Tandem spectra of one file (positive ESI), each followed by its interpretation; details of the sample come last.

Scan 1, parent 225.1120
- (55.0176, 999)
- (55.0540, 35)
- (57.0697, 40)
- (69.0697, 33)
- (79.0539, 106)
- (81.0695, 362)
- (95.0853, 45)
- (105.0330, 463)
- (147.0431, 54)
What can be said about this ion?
C12H17O4+; most likely C12H16O4 as [M+H]+. No structure assigned. Estimated probability 0.93. Retention time: 66 s.
Annotated peaks: m/z 147.0431 C9H7O2+ loss of C3H10O2; m/z 105.0330 C7H5O+ loss of C5H12O3; m/z 95.0853 C7H11+ loss of C5H6O4; m/z 81.0695 C6H9+ loss of C6H8O4; m/z 79.0539 C6H7+ loss of C6H10O4; m/z 55.0176 C3H3O+ loss of C9H14O3
Candidates for C12H16O4 [M+H]+, with the chance of each: (2-prop-2-enoyloxycyclohexyl) prop-2-enoate, C=CC(=O)OC1CCCCC1OC(=O)C=C (8%); (4-prop-2-enoyloxycyclohexyl) prop-2-enoate, C=CC(=O)OC1CCC(OC(=O)C=C)CC1 (8%); (3-prop-2-enoyloxycyclohexyl) prop-2-enoate, C=CC(=O)OC1CCCC(OC(=O)C=C)C1 (3%); none of these (81%)

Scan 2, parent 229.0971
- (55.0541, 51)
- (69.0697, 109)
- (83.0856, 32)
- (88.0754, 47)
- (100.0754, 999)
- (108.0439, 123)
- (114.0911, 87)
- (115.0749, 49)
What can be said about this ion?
Precursor ion composition C13H13N2O2+; no structure assigned. Retention time: 46 s.
Annotated peaks: m/z 108.0439 C6H6NO+ loss of C7H7NO; m/z 69.0697 C5H9+ loss of C8H4N2O2; m/z 55.0541 C4H7+ loss of C9H6N2O2

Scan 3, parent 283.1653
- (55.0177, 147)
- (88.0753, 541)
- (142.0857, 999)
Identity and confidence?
Tentative composition C14H23N2O4+. Estimated probability 0.74. Retention time: 37 s.
Annotated peaks: m/z 142.0857 C7H12NO2+ loss of C7H11NO2; m/z 88.0753 C4H10NO+ loss of C10H13NO3; m/z 55.0177 C3H3O+

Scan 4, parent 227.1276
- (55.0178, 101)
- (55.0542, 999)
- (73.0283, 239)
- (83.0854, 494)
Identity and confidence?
C12H19O4+; most likely C12H18O4 as [M+H]+. No structure assigned. Estimated probability 0.99. Retention time: 16 s.
Annotated peaks: m/z 83.0854 C6H11+ loss of C6H8O4; m/z 73.0283 C3H5O2+ loss of C9H14O2; m/z 55.0542 C4H7+ loss of C8H12O4; m/z 55.0178 C3H3O+ loss of C9H16O3
Candidates for C12H18O4 [M+H]+, with the chance of each: 1,6-Bis(acryloyloxy)hexane, C=CC(=O)OCCCCCCOC(=O)C=C (49%); (3-methyl-5-prop-2-enoyloxypentyl) prop-2-enoate, C=CC(=O)OCCC(C)CCOC(=O)C=C (7%); 2-prop-2-enoyloxyhexyl prop-2-enoate, C=CC(=O)OCC(CCCC)OC(=O)C=C (4%); 5-prop-2-enoyloxyhexyl prop-2-enoate, C=CC(=O)OCCCCC(C)OC(=O)C=C (4%); none of these (36%)

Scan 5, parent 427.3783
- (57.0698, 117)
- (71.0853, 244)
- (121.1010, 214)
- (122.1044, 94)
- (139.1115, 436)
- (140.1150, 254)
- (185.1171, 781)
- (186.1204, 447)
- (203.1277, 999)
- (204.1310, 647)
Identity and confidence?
C26H51O4+; most likely C26H50O4 as [M+H]+. No structure assigned. Class: Fatty Acyls. Estimated probability 0.99. Retention time: 41 s.
Annotated peaks: m/z 203.1277 C10H19O4+; m/z 185.1171 C10H17O3+; m/z 139.1115 C9H15O+; m/z 121.1010 C9H13+; m/z 71.0853 C5H11+; m/z 57.0698 C4H9+
Candidates for C26H50O4 [M+H]+, with the chance of each: bis (2ethylhexyl) sebacate, CCCCC(CC)COC(=O)CCCCCCCCC(=O)OCC(CC)CCCC (10%); Dioctyl sebacate, CCCCCCCCOC(=O)CCCCCCCCC(=O)OCCCCCCCC (10%); bis(6-methylheptyl) decanedioate, CC(C)CCCCCOC(=O)CCCCCCCCC(=O)OCCCCCC(C)C (3%); none of these (77%)

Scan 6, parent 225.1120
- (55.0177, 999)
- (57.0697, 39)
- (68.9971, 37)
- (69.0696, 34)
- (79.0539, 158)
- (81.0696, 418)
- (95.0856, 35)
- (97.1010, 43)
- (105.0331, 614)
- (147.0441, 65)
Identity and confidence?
Composition C12H17O4+; not identified further. Estimated probability 0.99. Retention time: 15 s.
Annotated peaks: m/z 147.0441 C9H7O2+ loss of C3H10O2; m/z 105.0331 C7H5O+ loss of C5H12O3; m/z 97.1010 C7H13+ loss of C5H4O4; m/z 81.0696 C6H9+ loss of C6H8O4; m/z 79.0539 C6H7+ loss of C6H10O4; m/z 55.0177 C3H3O+ loss of C9H14O3

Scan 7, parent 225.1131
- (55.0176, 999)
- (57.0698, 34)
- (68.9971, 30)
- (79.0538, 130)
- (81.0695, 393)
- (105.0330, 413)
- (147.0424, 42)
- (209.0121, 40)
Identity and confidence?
C12H17O4+; most likely C12H16O4 as [M+H]+. No structure assigned. Estimated probability 0.93. Retention time: 2 s.
Annotated peaks: m/z 105.0330 C7H5O+ loss of C5H12O3; m/z 81.0695 C6H9+ loss of C6H8O4; m/z 79.0538 C6H7+ loss of C6H10O4; m/z 55.0176 C3H3O+ loss of C9H14O3
Candidates for C12H16O4 [M+H]+, with the chance of each: (2-prop-2-enoyloxycyclohexyl) prop-2-enoate, C=CC(=O)OC1CCCCC1OC(=O)C=C (8%); (4-prop-2-enoyloxycyclohexyl) prop-2-enoate, C=CC(=O)OC1CCC(OC(=O)C=C)CC1 (8%); (3-prop-2-enoyloxycyclohexyl) prop-2-enoate, C=CC(=O)OC1CCCC(OC(=O)C=C)C1 (3%); none of these (81%)

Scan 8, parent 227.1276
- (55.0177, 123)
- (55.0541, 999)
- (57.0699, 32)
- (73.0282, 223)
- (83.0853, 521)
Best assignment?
C12H19O4+; most likely C12H18O4 as [M+H]+. No structure assigned. Estimated probability 0.99. Retention time: 55 s.
Annotated peaks: m/z 83.0853 C6H11+ loss of C6H8O4; m/z 73.0282 C3H5O2+ loss of C9H14O2; m/z 55.0541 C4H7+ loss of C8H12O4; m/z 55.0177 C3H3O+ loss of C9H16O3
Candidates for C12H18O4 [M+H]+, with the chance of each: 1,6-Bis(acryloyloxy)hexane, C=CC(=O)OCCCCCCOC(=O)C=C (49%); (3-methyl-5-prop-2-enoyloxypentyl) prop-2-enoate, C=CC(=O)OCCC(C)CCOC(=O)C=C (7%); 2-prop-2-enoyloxyhexyl prop-2-enoate, C=CC(=O)OCC(CCCC)OC(=O)C=C (4%); 5-prop-2-enoyloxyhexyl prop-2-enoate, C=CC(=O)OCCCCC(C)OC(=O)C=C (4%); none of these (36%)

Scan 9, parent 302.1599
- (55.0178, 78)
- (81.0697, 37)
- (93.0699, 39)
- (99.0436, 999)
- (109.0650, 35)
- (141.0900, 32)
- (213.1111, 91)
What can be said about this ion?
Composition C14H24NO6+; not identified further. Estimated probability 0.99. Retention time: 51 s.
Annotated peaks: m/z 213.1111 C11H17O4+ loss of C3H7NO2; m/z 99.0436 C5H7O2+; m/z 55.0178 C3H3O+

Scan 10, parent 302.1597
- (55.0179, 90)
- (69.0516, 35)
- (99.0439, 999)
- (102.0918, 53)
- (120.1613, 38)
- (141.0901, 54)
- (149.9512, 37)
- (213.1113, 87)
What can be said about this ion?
C14H24NO6+; most likely C14H20O6 as [M+NH4]+. No structure assigned. Estimated probability 0.96. Retention time: 74 s.
Annotated peaks: m/z 213.1113 C11H17O4+ loss of C3H7NO2; m/z 141.0901 C8H13O2+ loss of C6H11NO4; m/z 99.0439 C5H7O2+; m/z 55.0179 C3H3O+

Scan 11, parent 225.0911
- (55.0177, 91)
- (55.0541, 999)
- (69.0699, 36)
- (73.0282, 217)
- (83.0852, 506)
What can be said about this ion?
Level 4: C15H13O2+. Retention time: 26 s.
Annotated peaks: m/z 73.0282 C3H5O2+ loss of C12H8; m/z 55.0541 C4H7+ loss of C11H6O2; m/z 55.0177 C3H3O+ loss of C12H10O

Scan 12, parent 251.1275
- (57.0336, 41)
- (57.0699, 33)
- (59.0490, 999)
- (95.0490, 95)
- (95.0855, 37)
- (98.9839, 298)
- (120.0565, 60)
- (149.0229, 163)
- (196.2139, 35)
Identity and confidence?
C14H19O4+; most likely C14H18O4 as [M+H]+. No structure assigned. Estimated probability 0.94. Retention time: 64 s.
Annotated peaks: m/z 149.0229 C8H5O3+ loss of C6H14O; m/z 95.0490 C6H7O+ loss of C8H12O3; m/z 59.0490 C3H7O+ loss of C11H12O3; m/z 57.0336 C3H5O+ loss of C11H14O3
Candidates for C14H18O4 [M+H]+, with the chance of each: Dipropyl phthalate, CCCOC(=O)c1ccccc1C(=O)OCCC (28%); CC1COC(c2ccc(C3OCC(C)O3)cc2)O1 (6%); ethyl 2-(4-acetylphenoxy)-2-methylpropanoate, CCOC(=O)C(C)(C)Oc1ccc(C(C)=O)cc1 (3%); CC(C)(O)C(=O)c1ccc(C(=O)C(C)(C)O)cc1 (3%); none of these (60%)

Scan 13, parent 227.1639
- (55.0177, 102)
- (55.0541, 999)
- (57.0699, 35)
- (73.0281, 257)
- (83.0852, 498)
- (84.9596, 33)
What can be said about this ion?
Composition C13H23O3+; not identified further. Estimated probability 0.99. Retention time: 57 s.
Annotated peaks: m/z 83.0852 C6H11+ loss of C7H12O3; m/z 73.0281 C3H5O2+ loss of C10H18O; m/z 55.0541 C4H7+ loss of C9H16O3; m/z 55.0177 C3H3O+ loss of C10H20O2

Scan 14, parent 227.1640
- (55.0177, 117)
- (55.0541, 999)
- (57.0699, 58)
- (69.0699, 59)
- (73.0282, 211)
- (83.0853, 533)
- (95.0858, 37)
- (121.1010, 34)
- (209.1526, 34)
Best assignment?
Composition C13H23O3+; not identified further. Estimated probability 0.99. Retention time: 69 s.
Annotated peaks: m/z 83.0853 C6H11+ loss of C7H12O3; m/z 73.0282 C3H5O2+ loss of C10H18O; m/z 69.0699 C5H9+ loss of C8H14O3; m/z 57.0699 C4H9+ loss of C9H14O3; m/z 55.0541 C4H7+ loss of C9H16O3; m/z 55.0177 C3H3O+ loss of C10H20O2

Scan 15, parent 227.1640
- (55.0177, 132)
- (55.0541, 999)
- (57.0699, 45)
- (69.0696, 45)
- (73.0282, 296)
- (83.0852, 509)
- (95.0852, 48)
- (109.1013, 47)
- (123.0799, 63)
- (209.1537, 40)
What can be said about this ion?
Composition C13H23O3+; not identified further. Estimated probability 0.99. Retention time: 31 s.
Annotated peaks: m/z 209.1537 C13H21O2+ loss of H2O; m/z 123.0799 C8H11O+ loss of C5H12O2; m/z 109.1013 C8H13+ loss of C5H10O3; m/z 95.0852 C7H11+ loss of C6H12O3; m/z 83.0852 C6H11+ loss of C7H12O3; m/z 73.0282 C3H5O2+ loss of C10H18O; m/z 69.0696 C5H9+ loss of C8H14O3; m/z 57.0699 C4H9+ loss of C9H14O3; m/z 55.0541 C4H7+ loss of C9H16O3; m/z 55.0177 C3H3O+ loss of C10H20O2

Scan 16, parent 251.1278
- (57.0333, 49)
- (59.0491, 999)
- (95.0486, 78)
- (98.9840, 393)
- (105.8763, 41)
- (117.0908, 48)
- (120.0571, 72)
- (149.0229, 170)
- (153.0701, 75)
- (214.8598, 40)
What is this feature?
C14H19O4+; most likely C14H18O4 as [M+H]+. No structure assigned. Estimated probability 0.94. Retention time: 38 s.
Annotated peaks: m/z 153.0701 C12H9+ loss of C2H10O4; m/z 149.0229 C8H5O3+ loss of C6H14O; m/z 117.0908 C6H13O2+ loss of C8H6O2; m/z 95.0486 C6H7O+ loss of C8H12O3; m/z 59.0491 C3H7O+ loss of C11H12O3; m/z 57.0333 C3H5O+ loss of C11H14O3
Candidates for C14H18O4 [M+H]+, with the chance of each: Dipropyl phthalate, CCCOC(=O)c1ccccc1C(=O)OCCC (28%); CC1COC(c2ccc(C3OCC(C)O3)cc2)O1 (6%); ethyl 2-(4-acetylphenoxy)-2-methylpropanoate, CCOC(=O)C(C)(C)Oc1ccc(C(C)=O)cc1 (3%); CC(C)(O)C(=O)c1ccc(C(=O)C(C)(C)O)cc1 (3%); none of these (60%)

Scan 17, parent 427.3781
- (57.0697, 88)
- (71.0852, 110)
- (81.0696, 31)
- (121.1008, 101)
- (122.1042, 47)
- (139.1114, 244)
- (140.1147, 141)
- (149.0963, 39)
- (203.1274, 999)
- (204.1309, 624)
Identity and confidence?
C26H51O4+; most likely C26H50O4 as [M+H]+. No structure assigned. Class: Fatty Acyls. Estimated probability 0.99. Retention time: 14 s.
Annotated peaks: m/z 203.1274 C10H19O4+; m/z 139.1114 C9H15O+; m/z 121.1008 C9H13+; m/z 71.0852 C5H11+; m/z 57.0697 C4H9+
Candidates for C26H50O4 [M+H]+, with the chance of each: bis (2ethylhexyl) sebacate, CCCCC(CC)COC(=O)CCCCCCCCC(=O)OCC(CC)CCCC (30%); Dioctyl sebacate, CCCCCCCCOC(=O)CCCCCCCCC(=O)OCCCCCCCC (18%); bis(6-methylheptyl) decanedioate, CC(C)CCCCCOC(=O)CCCCCCCCC(=O)OCCCCCC(C)C (5%); bis(2-ethylhexyl) 2-ethyloctanedioate, CCCCC(CC)COC(=O)CCCCCC(CC)C(=O)OCC(CC)CCCC (4%); none of these (43%)

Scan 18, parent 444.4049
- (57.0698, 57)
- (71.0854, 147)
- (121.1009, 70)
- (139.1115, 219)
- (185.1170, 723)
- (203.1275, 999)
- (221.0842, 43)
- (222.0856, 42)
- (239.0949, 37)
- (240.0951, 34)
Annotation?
Composition C26H54NO4+; not identified further. Class: Fatty Acyls. Estimated probability 1.00. Retention time: 67 s.
Annotated peaks: m/z 203.1275 C10H19O4+; m/z 185.1170 C10H17O3+; m/z 139.1115 C9H15O+; m/z 121.1009 C9H13+; m/z 71.0854 C5H11+; m/z 57.0698 C4H9+

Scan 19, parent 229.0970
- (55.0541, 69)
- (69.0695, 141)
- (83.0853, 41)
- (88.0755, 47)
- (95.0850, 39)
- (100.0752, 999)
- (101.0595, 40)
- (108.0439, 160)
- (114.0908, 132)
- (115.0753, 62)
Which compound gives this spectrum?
The ion is best explained as C13H13N2O2+. Retention time: 21 s.
Annotated peaks: m/z 108.0439 C6H6NO+ loss of C7H7NO; m/z 101.0595 C5H9O2+ loss of C8H4N2; m/z 69.0695 C5H9+ loss of C8H4N2O2; m/z 55.0541 C4H7+ loss of C9H6N2O2

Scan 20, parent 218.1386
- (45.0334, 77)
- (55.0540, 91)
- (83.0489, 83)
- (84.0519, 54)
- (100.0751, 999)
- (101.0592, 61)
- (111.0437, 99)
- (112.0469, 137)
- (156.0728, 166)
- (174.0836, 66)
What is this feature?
Composition C10H20NO4+; not identified further. Estimated probability 1.00. Retention time: 62 s.
Annotated peaks: m/z 111.0437 C6H7O2+ loss of C4H13NO2; m/z 101.0592 C5H9O2+ loss of C5H11NO2; m/z 100.0751 C5H10NO+ loss of C5H10O3; m/z 83.0489 C5H7O+ loss of C5H13NO3; m/z 55.0540 C4H7+ loss of C6H13NO4; m/z 45.0334 C2H5O+ loss of C8H15NO3

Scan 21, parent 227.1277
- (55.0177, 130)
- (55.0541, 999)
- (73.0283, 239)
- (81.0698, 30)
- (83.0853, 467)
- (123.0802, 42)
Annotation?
Composition C12H19O4+; not identified further. Estimated probability 1.00. Retention time: 42 s.
Annotated peaks: m/z 123.0802 C8H11O+ loss of C4H8O3; m/z 83.0853 C6H11+ loss of C6H8O4; m/z 73.0283 C3H5O2+ loss of C9H14O2; m/z 55.0541 C4H7+ loss of C8H12O4; m/z 55.0177 C3H3O+ loss of C9H16O3

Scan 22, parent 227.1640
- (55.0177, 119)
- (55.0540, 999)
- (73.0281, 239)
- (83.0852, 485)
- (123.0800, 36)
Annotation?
Composition C13H23O3+; not identified further. Estimated probability 0.99. Retention time: 43 s.
Annotated peaks: m/z 83.0852 C6H11+ loss of C7H12O3; m/z 73.0281 C3H5O2+ loss of C10H18O; m/z 55.0540 C4H7+ loss of C9H16O3; m/z 55.0177 C3H3O+ loss of C10H20O2

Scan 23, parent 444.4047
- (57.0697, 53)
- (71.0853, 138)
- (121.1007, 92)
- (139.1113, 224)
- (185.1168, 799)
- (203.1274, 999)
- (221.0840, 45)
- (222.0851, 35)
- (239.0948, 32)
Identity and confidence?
Composition C26H54NO4+; not identified further. Class: Fatty Acyls. Estimated probability 1.00. Retention time: 15 s.
Annotated peaks: m/z 203.1274 C10H19O4+; m/z 185.1168 C10H17O3+; m/z 139.1113 C9H15O+; m/z 121.1007 C9H13+; m/z 71.0853 C5H11+; m/z 57.0697 C4H9+

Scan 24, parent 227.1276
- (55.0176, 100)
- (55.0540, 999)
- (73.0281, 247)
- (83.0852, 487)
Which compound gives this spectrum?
C12H19O4+; most likely C12H18O4 as [M+H]+. No structure assigned. Estimated probability 0.98. Retention time: 67 s.
Annotated peaks: m/z 83.0852 C6H11+ loss of C6H8O4; m/z 73.0281 C3H5O2+ loss of C9H14O2; m/z 55.0540 C4H7+ loss of C8H12O4; m/z 55.0176 C3H3O+ loss of C9H16O3
Candidates for C12H18O4 [M+H]+, with the chance of each: 1,6-Bis(acryloyloxy)hexane, C=CC(=O)OCCCCCCOC(=O)C=C (49%); (3-methyl-5-prop-2-enoyloxypentyl) prop-2-enoate, C=CC(=O)OCCC(C)CCOC(=O)C=C (7%); 2-prop-2-enoyloxyhexyl prop-2-enoate, C=CC(=O)OCC(CCCC)OC(=O)C=C (4%); 5-prop-2-enoyloxyhexyl prop-2-enoate, C=CC(=O)OCCCCC(C)OC(=O)C=C (4%); none of these (36%)

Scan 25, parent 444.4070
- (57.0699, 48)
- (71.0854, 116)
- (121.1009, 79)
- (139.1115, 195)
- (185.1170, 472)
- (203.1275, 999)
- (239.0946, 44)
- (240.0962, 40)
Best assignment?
C26H54NO4+; most likely C26H50O4 as [M+NH4]+. No structure assigned. Class: Fatty Acyls. Estimated probability 0.96. Retention time: 1 s.
Annotated peaks: m/z 203.1275 C10H19O4+; m/z 185.1170 C10H17O3+; m/z 139.1115 C9H15O+; m/z 121.1009 C9H13+; m/z 71.0854 C5H11+; m/z 57.0699 C4H9+
Candidates for C26H50O4 [M+NH4]+, with the chance of each: bis (2ethylhexyl) sebacate, CCCCC(CC)COC(=O)CCCCCCCCC(=O)OCC(CC)CCCC (22%); Dioctyl sebacate, CCCCCCCCOC(=O)CCCCCCCCC(=O)OCCCCCCCC (8%); none of these (70%)

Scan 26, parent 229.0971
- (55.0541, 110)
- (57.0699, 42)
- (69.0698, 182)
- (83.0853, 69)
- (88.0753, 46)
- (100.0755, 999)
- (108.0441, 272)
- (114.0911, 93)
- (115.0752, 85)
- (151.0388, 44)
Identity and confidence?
Precursor ion composition C13H13N2O2+; no structure assigned. Retention time: 34 s.
Annotated peaks: m/z 108.0441 C6H6NO+ loss of C7H7NO; m/z 69.0698 C5H9+ loss of C8H4N2O2; m/z 55.0541 C4H7+ loss of C9H6N2O2

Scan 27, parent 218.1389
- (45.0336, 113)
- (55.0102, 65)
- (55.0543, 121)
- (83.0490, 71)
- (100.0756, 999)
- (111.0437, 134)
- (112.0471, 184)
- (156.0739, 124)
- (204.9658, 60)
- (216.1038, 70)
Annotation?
Composition C10H20NO4+; not identified further. Estimated probability 1.00. Retention time: 51 s.
Annotated peaks: m/z 111.0437 C6H7O2+ loss of C4H13NO2; m/z 100.0756 C5H10NO+ loss of C5H10O3; m/z 83.0490 C5H7O+ loss of C5H13NO3; m/z 55.0543 C4H7+ loss of C6H13NO4; m/z 45.0336 C2H5O+ loss of C8H15NO3

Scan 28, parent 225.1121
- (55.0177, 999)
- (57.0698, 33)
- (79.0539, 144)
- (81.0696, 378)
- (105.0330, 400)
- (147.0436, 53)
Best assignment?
Composition C12H17O4+; not identified further. Estimated probability 0.99. Retention time: 40 s.
Annotated peaks: m/z 147.0436 C9H7O2+ loss of C3H10O2; m/z 105.0330 C7H5O+ loss of C5H12O3; m/z 81.0696 C6H9+ loss of C6H8O4; m/z 79.0539 C6H7+ loss of C6H10O4; m/z 55.0177 C3H3O+ loss of C9H14O3

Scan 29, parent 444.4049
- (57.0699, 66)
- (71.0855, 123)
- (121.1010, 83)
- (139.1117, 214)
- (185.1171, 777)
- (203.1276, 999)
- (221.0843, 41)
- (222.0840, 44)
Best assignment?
C26H54NO4+; most likely C26H50O4 as [M+NH4]+. No structure assigned. Class: Fatty Acyls. Estimated probability 0.96. Retention time: 41 s.
Annotated peaks: m/z 203.1276 C10H19O4+; m/z 185.1171 C10H17O3+; m/z 139.1117 C9H15O+; m/z 121.1010 C9H13+; m/z 71.0855 C5H11+; m/z 57.0699 C4H9+
Candidates for C26H50O4 [M+NH4]+, with the chance of each: bis (2ethylhexyl) sebacate, CCCCC(CC)COC(=O)CCCCCCCCC(=O)OCC(CC)CCCC (22%); Dioctyl sebacate, CCCCCCCCOC(=O)CCCCCCCCC(=O)OCCCCCCCC (8%); none of these (70%)

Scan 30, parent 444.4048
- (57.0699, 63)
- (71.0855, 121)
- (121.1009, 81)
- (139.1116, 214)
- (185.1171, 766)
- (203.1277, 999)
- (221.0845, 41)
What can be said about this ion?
C26H54NO4+; most likely C26H50O4 as [M+NH4]+. No structure assigned. Class: Fatty Acyls. Estimated probability 0.96. Retention time: 28 s.
Annotated peaks: m/z 203.1277 C10H19O4+; m/z 185.1171 C10H17O3+; m/z 139.1116 C9H15O+; m/z 121.1009 C9H13+; m/z 71.0855 C5H11+; m/z 57.0699 C4H9+
Candidates for C26H50O4 [M+NH4]+, with the chance of each: bis (2ethylhexyl) sebacate, CCCCC(CC)COC(=O)CCCCCCCCC(=O)OCC(CC)CCCC (22%); Dioctyl sebacate, CCCCCCCCOC(=O)CCCCCCCCC(=O)OCCCCCCCC (8%); none of these (70%)

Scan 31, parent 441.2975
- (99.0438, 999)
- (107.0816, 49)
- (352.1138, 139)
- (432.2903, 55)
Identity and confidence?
[M+Na]+ of C26H42O4: Maxacalcitol, C=C1C(=CC=C2CCCC3(C)C2CCC3C(C)OCCC(C)(C)O)CC(O)CC1O. Class: Steroids and steroid derivatives. Estimated probability 0.93. Retention time: 62 s.
Annotated peaks: m/z 99.0438 C5H7O2+
Candidates for C26H42O4 [M+Na]+, with the chance of each: Maxacalcitol, C=C1C(=CC=C2CCCC3(C)C2CCC3C(C)OCCC(C)(C)O)CC(O)CC1O (93%); none of these (7%)

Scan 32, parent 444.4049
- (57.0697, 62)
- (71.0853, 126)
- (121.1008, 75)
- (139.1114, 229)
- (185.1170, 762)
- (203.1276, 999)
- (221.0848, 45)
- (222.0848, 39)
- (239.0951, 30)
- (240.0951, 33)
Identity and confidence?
Composition C26H54NO4+; not identified further. Class: Fatty Acyls. Estimated probability 1.00. Retention time: 54 s.
Annotated peaks: m/z 203.1276 C10H19O4+; m/z 185.1170 C10H17O3+; m/z 139.1114 C9H15O+; m/z 121.1008 C9H13+; m/z 71.0853 C5H11+; m/z 57.0697 C4H9+

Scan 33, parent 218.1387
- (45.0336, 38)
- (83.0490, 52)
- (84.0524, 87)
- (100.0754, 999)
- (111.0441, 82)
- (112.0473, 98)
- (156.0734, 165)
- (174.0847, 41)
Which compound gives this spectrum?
Composition C10H20NO4+; not identified further. Estimated probability 1.00. Retention time: 39 s.
Annotated peaks: m/z 111.0441 C6H7O2+ loss of C4H13NO2; m/z 100.0754 C5H10NO+ loss of C5H10O3; m/z 83.0490 C5H7O+ loss of C5H13NO3

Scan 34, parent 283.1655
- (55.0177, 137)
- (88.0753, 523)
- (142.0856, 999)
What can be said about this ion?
Tentative composition C14H23N2O4+. Estimated probability 0.74. Retention time: 3 s.
Annotated peaks: m/z 142.0856 C7H12NO2+ loss of C7H11NO2; m/z 88.0753 C4H10NO+ loss of C10H13NO3; m/z 55.0177 C3H3O+

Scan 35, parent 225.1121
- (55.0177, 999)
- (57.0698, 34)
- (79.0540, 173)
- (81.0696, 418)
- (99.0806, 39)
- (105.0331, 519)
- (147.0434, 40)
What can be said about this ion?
Composition C12H17O4+; not identified further. Estimated probability 0.99. Retention time: 53 s.
Annotated peaks: m/z 147.0434 C9H7O2+ loss of C3H10O2; m/z 105.0331 C7H5O+ loss of C5H12O3; m/z 81.0696 C6H9+ loss of C6H8O4; m/z 79.0540 C6H7+ loss of C6H10O4; m/z 55.0177 C3H3O+ loss of C9H14O3

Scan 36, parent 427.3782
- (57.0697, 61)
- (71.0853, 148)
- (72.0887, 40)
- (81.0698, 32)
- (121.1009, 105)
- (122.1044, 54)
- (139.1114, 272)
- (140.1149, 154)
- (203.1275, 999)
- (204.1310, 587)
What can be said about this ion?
C26H51O4+; most likely C26H50O4 as [M+H]+. No structure assigned. Class: Fatty Acyls. Estimated probability 0.99. Retention time: 67 s.
Annotated peaks: m/z 203.1275 C10H19O4+; m/z 139.1114 C9H15O+; m/z 121.1009 C9H13+; m/z 71.0853 C5H11+; m/z 57.0697 C4H9+
Candidates for C26H50O4 [M+H]+, with the chance of each: bis (2ethylhexyl) sebacate, CCCCC(CC)COC(=O)CCCCCCCCC(=O)OCC(CC)CCCC (30%); Dioctyl sebacate, CCCCCCCCOC(=O)CCCCCCCCC(=O)OCCCCCCCC (18%); bis(6-methylheptyl) decanedioate, CC(C)CCCCCOC(=O)CCCCCCCCC(=O)OCCCCCC(C)C (5%); bis(2-ethylhexyl) 2-ethyloctanedioate, CCCCC(CC)COC(=O)CCCCCC(CC)C(=O)OCC(CC)CCCC (4%); none of these (43%)

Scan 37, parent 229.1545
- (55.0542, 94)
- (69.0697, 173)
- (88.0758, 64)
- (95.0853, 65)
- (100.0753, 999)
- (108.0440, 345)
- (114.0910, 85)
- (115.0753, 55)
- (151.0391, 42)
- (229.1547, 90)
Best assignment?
Tentative composition C11H21N2O3+. Estimated probability 0.81. Retention time: 58 s.
Annotated peaks: m/z 229.1547 C11H21N2O3+ (precursor); m/z 115.0753 C6H11O2+ loss of C5H10N2O; m/z 114.0910 C6H12NO+ loss of C5H9NO2; m/z 108.0440 C6H6NO+ loss of C5H15NO2; m/z 100.0753 C5H10NO+ loss of C6H11NO2; m/z 95.0853 C7H11+ loss of C4H10N2O3; m/z 88.0758 C4H10NO+ loss of C7H11NO2; m/z 69.0697 C5H9+ loss of C6H12N2O3; m/z 55.0542 C4H7+ loss of C7H14N2O3

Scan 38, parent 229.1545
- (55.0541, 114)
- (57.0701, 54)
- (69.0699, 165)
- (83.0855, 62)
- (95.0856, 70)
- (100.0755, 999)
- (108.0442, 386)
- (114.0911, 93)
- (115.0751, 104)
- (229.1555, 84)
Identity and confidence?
Tentative composition C11H21N2O3+. Estimated probability 0.81. Retention time: 69 s.
Annotated peaks: m/z 229.1555 C11H21N2O3+ (precursor); m/z 115.0751 C6H11O2+ loss of C5H10N2O; m/z 114.0911 C6H12NO+ loss of C5H9NO2; m/z 108.0442 C6H6NO+ loss of C5H15NO2; m/z 100.0755 C5H10NO+ loss of C6H11NO2; m/z 95.0856 C7H11+ loss of C4H10N2O3; m/z 83.0855 C6H11+ loss of C5H10N2O3; m/z 69.0699 C5H9+ loss of C6H12N2O3; m/z 57.0701 C4H9+ loss of C7H12N2O3; m/z 55.0541 C4H7+ loss of C7H14N2O3

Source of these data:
Species: Homo sapiens
Mass spectrometer: Orbitrap Eclipse
Preparation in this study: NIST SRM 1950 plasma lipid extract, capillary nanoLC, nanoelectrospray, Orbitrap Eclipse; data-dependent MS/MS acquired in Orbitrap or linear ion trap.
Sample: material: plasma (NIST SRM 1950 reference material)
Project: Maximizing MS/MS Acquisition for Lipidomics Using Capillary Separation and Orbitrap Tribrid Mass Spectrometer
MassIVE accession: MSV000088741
